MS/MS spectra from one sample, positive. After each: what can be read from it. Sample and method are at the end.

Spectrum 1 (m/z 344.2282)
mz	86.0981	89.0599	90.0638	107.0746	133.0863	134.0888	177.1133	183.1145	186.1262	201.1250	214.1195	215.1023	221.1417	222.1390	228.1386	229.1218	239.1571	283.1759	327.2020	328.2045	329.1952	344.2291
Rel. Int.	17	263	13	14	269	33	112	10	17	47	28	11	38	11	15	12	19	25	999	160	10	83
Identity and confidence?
Best structure, with high confidence: heptaethylene glycol, OCCOCCOCCOCCOCCOCCOCCO (C14H30O8, [M+NH4]+). tR 2.3 min.
Candidates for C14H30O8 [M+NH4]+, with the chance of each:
heptaethylene glycol, OCCOCCOCCOCCOCCOCCOCCO (97%)
none of these (3%)

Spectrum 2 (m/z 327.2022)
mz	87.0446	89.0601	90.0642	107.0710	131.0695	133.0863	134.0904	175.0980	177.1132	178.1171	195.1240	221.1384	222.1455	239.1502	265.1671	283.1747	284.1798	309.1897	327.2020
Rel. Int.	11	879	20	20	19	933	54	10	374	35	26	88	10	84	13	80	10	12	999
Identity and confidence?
Best structure, with high confidence: heptaethylene glycol, OCCOCCOCCOCCOCCOCCOCCO (C14H30O8, [M+H]+). tR 2.3 min.
Candidates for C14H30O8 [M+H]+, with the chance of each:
heptaethylene glycol, OCCOCCOCCOCCOCCOCCOCCO (96%)
none of these (4%)

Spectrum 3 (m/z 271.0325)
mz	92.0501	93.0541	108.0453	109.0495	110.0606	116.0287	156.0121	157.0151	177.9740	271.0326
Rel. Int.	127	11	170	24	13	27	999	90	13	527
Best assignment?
Neutral formula C9H10N4O2S2 ([M+H]+); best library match sulfamethizole, SMILES Cc1nnc(NS(=O)(=O)c2ccc(N)cc2)s1. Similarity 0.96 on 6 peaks. tR 2.5 min.

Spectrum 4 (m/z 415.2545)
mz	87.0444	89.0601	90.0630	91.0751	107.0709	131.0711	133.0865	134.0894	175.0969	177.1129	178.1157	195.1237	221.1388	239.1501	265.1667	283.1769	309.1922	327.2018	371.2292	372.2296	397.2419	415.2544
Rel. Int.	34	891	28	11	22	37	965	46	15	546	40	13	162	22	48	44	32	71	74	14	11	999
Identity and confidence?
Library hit: Nonaethylene glycol; C18H38O10; [M+H]+; OCCOCCOCCOCCOCCOCCOCCOCCOCCO. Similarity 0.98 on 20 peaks. tR 2.6 min.

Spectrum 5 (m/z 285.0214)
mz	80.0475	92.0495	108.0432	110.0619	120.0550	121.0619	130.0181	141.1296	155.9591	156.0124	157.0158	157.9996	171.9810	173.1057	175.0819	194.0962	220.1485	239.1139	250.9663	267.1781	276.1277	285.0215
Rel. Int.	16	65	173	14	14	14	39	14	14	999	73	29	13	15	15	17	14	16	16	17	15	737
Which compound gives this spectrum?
C10H9ClN4O2S, seen as [M+H]+. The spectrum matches Sulfachloropyridazine, Nc1ccc(S(=O)(=O)Nc2ccc(Cl)nn2)cc1 (MSI level 2). The spectrum does not separate it from Sulfaclozine (Nc1ccc(S(=O)(=O)Nc2cncc(Cl)n2)cc1). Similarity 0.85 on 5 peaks. tR 2.7 min.

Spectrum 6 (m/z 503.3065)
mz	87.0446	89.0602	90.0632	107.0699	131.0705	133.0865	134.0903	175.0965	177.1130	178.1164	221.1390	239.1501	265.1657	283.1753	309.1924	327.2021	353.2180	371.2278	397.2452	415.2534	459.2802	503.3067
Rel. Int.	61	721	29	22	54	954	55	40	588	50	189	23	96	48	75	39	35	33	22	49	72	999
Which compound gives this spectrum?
Fragment formulas: 221.1390 C10H21O5+, 89.0602 C4H9O2+. Level 2: undecaethylene glycol | C22H46O12 | [M+H]+ | OCCOCCOCCOCCOCCOCCOCCOCCOCCOCCOCCO. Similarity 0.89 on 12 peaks. tR 2.8 min.

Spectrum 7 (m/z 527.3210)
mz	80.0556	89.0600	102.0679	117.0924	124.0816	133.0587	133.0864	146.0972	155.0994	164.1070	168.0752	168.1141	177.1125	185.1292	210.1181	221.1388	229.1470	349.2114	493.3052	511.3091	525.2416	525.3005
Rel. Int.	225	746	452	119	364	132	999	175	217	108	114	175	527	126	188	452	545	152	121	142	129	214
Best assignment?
Fragments: 221.1388 C10H21O5+, 89.0600 C4H9O2+. Ion formula C28H47O9+; adduct and structure open. tR 4.0 min.

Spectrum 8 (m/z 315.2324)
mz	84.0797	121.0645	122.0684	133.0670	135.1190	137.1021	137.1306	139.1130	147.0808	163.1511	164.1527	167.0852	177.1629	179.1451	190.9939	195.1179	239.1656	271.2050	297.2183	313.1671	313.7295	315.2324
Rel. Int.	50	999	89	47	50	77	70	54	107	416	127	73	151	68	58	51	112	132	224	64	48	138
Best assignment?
Peaks explained: 271.2050 C19H27O+, 177.1629 C13H21+, 121.0645 C8H9O+. Ion formula C21H31O2+; adduct and structure open. tR 4.8 min.

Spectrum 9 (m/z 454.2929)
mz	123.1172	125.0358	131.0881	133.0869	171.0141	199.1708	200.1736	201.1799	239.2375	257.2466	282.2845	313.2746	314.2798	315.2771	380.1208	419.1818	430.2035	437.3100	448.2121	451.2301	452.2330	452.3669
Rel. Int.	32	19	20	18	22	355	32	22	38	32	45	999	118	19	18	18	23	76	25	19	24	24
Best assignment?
lysophosphatidylethanolamine; LPE 16:0; C21H44NO7P; [M+H]+. tR 5.7 min.

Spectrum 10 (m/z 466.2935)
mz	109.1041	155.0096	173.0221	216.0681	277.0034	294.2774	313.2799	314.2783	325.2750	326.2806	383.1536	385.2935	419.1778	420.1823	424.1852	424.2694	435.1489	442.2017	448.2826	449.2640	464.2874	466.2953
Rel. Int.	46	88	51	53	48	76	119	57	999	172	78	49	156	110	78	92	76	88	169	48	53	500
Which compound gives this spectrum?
Fragments: 448.2826 C22H43NO6P+, 325.2750 C20H37O3+, 294.2774 C19H36NO+, 155.0096 C3H8O5P+. LPE 17:1, C22H44NO7P, [M+H]+; lysophosphatidylethanolamine by its class-specific fragments. The chain is known only by its carbons and double bonds. tR 5.7 min.

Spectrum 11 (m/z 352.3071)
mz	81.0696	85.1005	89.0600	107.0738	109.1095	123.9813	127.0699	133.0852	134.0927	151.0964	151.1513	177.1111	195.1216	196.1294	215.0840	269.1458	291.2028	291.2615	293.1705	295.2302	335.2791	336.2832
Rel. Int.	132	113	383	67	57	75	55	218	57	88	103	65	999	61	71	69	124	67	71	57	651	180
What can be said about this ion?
Main product ions: 335.2791 C18H39O5+, 195.1216 C8H19O5+, 151.0964 C6H15O4+, 85.1005 C6H13+, 81.0696 C6H9+. Likely formula C18H38O5 ([M+NH4]+, ion C18H42NO5+). tR 5.8 min.
Candidates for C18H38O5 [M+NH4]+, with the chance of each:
2-[2-[2-(2-decoxyethoxy)ethoxy]ethoxy]ethanol, CCCCCCCCCCOCCOCCOCCOCCO (49%)
2-[2-[2-[2-(2-methylnonoxy)ethoxy]ethoxy]ethoxy]ethanol, CCCCCCCC(C)COCCOCCOCCOCCO (6%)
2-[2-[2-[2-(8-methylnonoxy)ethoxy]ethoxy]ethoxy]ethanol, CC(C)CCCCCCCOCCOCCOCCOCCO (6%)
2-[2-[2-[2-(2-propylheptoxy)ethoxy]ethoxy]ethoxy]ethanol, CCCCCC(CCC)COCCOCCOCCOCCO (4%)
none of these (35%)

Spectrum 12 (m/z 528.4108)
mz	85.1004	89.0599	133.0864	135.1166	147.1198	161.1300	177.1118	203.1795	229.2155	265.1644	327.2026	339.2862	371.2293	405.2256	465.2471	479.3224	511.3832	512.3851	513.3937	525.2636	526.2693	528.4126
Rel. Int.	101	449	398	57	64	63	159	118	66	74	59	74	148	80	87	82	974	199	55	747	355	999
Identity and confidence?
Likely formula C26H54O9 ([M+NH4]+, ion C26H58NO9+). tR 5.9 min.
Candidates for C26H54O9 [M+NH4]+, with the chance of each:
CCCCCCCCCCOCCOCCOCCOCCOCCOCCOCCOCCO (45%)
CC(C)CCCCCCCOCCOCCOCCOCCOCCOCCOCCOCCO (5%)
CCCCCC(CCC)COCCOCCOCCOCCOCCOCCOCCOCCO (4%)
none of these (46%)

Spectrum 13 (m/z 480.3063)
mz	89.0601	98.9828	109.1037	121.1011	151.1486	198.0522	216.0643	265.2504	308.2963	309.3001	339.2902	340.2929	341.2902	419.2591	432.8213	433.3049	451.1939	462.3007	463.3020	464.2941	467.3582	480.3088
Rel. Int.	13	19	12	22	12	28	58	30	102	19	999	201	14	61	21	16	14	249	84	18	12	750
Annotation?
Level 3: LPE 18:1 | C23H46NO7P | [M+H]+. Double-bond position and branching are not determined. tR 6.0 min.

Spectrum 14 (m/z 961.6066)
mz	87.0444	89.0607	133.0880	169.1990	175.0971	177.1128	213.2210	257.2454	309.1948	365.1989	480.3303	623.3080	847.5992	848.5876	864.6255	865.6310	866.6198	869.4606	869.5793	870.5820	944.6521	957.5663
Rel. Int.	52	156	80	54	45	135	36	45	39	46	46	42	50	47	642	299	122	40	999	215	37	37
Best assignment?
Unassigned. tR 6.0 min.

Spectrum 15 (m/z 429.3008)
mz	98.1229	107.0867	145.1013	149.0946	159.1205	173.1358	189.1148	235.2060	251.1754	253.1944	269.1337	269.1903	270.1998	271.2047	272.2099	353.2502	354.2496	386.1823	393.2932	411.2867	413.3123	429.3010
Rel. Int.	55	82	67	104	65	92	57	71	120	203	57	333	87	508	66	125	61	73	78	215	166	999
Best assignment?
Ion formula C27H41O4+; adduct and structure open. tR 6.0 min.

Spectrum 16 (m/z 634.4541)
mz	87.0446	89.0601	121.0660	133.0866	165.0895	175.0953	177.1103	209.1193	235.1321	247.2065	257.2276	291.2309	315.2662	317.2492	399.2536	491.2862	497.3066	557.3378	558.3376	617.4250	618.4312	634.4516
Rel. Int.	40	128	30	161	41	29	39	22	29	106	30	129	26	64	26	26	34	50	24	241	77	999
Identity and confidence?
[M+NH4]+ of C33H60O10: Nonoxynol-9, CCCCCCCCCc1ccc(OCCOCCOCCOCCOCCOCCOCCOCCOCCO)cc1, or an isomer much like it. tR 6.4 min.
Candidates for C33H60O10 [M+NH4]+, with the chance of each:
Nonoxynol-9, CCCCCCCCCc1ccc(OCCOCCOCCOCCOCCOCCOCCOCCOCCO)cc1 (48%)
CCCCCCC(C)(C)c1ccc(OCCOCCOCCOCCOCCOCCOCCOCCOCCO)cc1 (28%)
CCC(C)CCC(CC)c1ccc(OCCOCCOCCOCCOCCOCCOCCOCCOCCO)cc1 (8%)
none of these (16%)

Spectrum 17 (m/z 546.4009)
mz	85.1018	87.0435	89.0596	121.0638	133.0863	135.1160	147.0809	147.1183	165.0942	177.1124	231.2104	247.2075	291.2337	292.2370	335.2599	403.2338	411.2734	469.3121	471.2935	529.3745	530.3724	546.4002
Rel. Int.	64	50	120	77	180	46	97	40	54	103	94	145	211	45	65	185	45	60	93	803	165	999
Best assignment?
Likely formula C29H52O8 ([M+NH4]+, ion C29H56NO8+). Likely class: Benzene and substituted derivatives. tR 6.4 min.
Candidates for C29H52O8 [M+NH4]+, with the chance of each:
CCCCCCC(C)(C)c1ccc(OCCOCCOCCOCCOCCOCCOCCO)cc1 (31%)
CCCCCCCCCc1ccc(OCCOCCOCCOCCOCCOCCOCCO)cc1 (15%)
CCC(C)CCC(CC)c1ccc(OCCOCCOCCOCCOCCOCCOCCO)cc1 (5%)
CC(C)CCCCCCc1ccc(OCCOCCOCCOCCOCCOCCOCCO)cc1 (4%)
none of these (45%)

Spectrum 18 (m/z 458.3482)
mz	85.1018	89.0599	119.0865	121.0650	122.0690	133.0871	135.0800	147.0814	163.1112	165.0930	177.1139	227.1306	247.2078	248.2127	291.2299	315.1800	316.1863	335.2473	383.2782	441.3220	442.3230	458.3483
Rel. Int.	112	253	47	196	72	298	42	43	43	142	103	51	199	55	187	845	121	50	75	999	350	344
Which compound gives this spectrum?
Assigned ions: 441.3220 C25H45O6+, 315.1800 C16H27O6+. Likely formula C25H44O6 ([M+NH4]+, ion C25H48NO6+). tR 6.4 min.
Candidates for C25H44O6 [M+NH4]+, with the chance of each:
CCCCCCC(C)(C)c1ccc(OCCOCCOCCOCCOCCO)cc1 (50%)
CCCCCCCCCc1ccc(OCCOCCOCCOCCOCCO)cc1 (6%)
CCC(C)CCC(CC)c1ccc(OCCOCCOCCOCCOCCO)cc1 (4%)
CCCCCC(C)(CC)c1ccc(OCCOCCOCCOCCOCCO)cc1 (4%)
none of these (36%)

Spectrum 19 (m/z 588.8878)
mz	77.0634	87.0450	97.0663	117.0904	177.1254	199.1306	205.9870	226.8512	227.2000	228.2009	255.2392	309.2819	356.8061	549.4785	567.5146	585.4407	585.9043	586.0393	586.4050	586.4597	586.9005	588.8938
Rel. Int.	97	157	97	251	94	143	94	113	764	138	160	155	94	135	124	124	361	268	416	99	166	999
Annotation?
Unknown. tR 8.6 min.

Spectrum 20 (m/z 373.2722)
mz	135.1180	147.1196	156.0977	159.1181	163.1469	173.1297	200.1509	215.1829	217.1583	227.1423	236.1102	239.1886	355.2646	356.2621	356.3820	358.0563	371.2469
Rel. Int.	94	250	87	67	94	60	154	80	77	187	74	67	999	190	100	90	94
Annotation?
Ion formula C24H37O3+; adduct and structure open. tR 9.4 min.

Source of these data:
Source: Homo sapiens
MS platform: maXis
Study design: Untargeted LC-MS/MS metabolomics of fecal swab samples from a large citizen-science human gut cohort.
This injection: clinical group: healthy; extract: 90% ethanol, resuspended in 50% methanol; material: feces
Dataset: AmericanGut3K dataset
Repository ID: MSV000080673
